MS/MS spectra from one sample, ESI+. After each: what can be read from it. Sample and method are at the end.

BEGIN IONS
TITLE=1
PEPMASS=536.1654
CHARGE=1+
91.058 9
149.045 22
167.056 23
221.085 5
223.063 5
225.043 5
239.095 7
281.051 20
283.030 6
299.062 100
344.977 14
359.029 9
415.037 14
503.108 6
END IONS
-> Unassigned. Observed at 557 s.

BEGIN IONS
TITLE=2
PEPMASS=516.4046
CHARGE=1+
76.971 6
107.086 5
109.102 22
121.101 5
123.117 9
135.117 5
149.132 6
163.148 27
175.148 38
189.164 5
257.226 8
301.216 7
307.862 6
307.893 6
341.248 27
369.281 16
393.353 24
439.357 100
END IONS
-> Ion formula C32H54NO4+; adduct and structure open. Observed at 559 s.
Assigned peaks: 439.357: C30H47O2+ loss of C2H7NO2; 393.353: C29H45+ loss of C3H9NO4; 369.281: C25H37O2+ loss of C7H17NO2; 341.248: C23H33O2+ loss of C9H21NO2; 257.226: C19H29+; 189.164: C14H21+; 175.148: C13H19+; 163.148: C12H19+; 149.132: C11H17+; 135.117: C10H15+; 123.117: C9H15+; 121.101: C9H13+; 109.102: C8H13+; 107.086: C8H11+

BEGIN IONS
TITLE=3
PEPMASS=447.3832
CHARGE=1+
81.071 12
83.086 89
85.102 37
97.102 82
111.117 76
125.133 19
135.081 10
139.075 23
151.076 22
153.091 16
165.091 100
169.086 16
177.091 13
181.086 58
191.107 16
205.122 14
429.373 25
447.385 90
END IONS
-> Ion formula C29H51O3+; adduct and structure open. Observed at 546 s.
Assigned peaks: 447.385: C29H51O3+ (precursor); 429.373: C29H49O2+ loss of H2O; 205.122: C13H17O2+; 191.107: C12H15O2+; 181.086: C10H13O3+; 177.091: C11H13O2+; 169.086: C9H13O3+; 165.091: C10H13O2+; 153.091: C9H13O2+; 151.076: C9H11O2+; 139.075: C8H11O2+; 135.081: C9H11O+; 125.133: C9H17+; 111.117: C8H15+; 97.102: C7H13+; 85.102: C6H13+; 83.086: C6H11+; 81.071: C6H9+

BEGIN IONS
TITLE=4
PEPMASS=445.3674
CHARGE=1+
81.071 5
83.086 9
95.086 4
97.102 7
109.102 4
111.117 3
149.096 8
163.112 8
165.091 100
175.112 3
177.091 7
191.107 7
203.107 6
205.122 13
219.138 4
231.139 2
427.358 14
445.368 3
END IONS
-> Ion formula C29H49O3+; adduct and structure open. Class: Prenol lipids. Observed at 559 s.
Assigned peaks: 445.368: C29H49O3+ (precursor); 427.358: C29H47O2+ loss of H2O; 205.122: C13H17O2+; 203.107: C13H15O2+; 191.107: C12H15O2+; 177.091: C11H13O2+; 165.091: C10H13O2+; 163.112: C11H15O+; 149.096: C10H13O+; 97.102: C7H13+; 95.086: C7H11+; 83.086: C6H11+; 81.071: C6H9+

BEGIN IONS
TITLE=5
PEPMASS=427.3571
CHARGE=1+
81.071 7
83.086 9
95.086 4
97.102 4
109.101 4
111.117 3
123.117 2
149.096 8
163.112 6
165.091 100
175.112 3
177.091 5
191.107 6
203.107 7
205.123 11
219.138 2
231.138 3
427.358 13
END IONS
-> Ion formula C29H47O2+; adduct and structure open. Observed at 557 s.
Assigned peaks: 427.358: C29H47O2+ (precursor); 205.123: C13H17O2+; 203.107: C13H15O2+; 191.107: C12H15O2+; 177.091: C11H13O2+; 165.091: C10H13O2+; 163.112: C11H15O+; 149.096: C10H13O+; 95.086: C7H11+; 83.086: C6H11+; 81.071: C6H9+

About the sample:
Source: Mus musculus
Instrument: Q Exactive
Preparation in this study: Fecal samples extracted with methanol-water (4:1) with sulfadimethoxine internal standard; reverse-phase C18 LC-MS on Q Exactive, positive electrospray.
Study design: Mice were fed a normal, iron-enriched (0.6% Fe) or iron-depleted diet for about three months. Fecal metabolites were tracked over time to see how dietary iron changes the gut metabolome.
Run details: health: healthy; method: C18 reverse phase, positive ESI, Q Exactive; extract: methanol-water (4:1); material: feces
Title: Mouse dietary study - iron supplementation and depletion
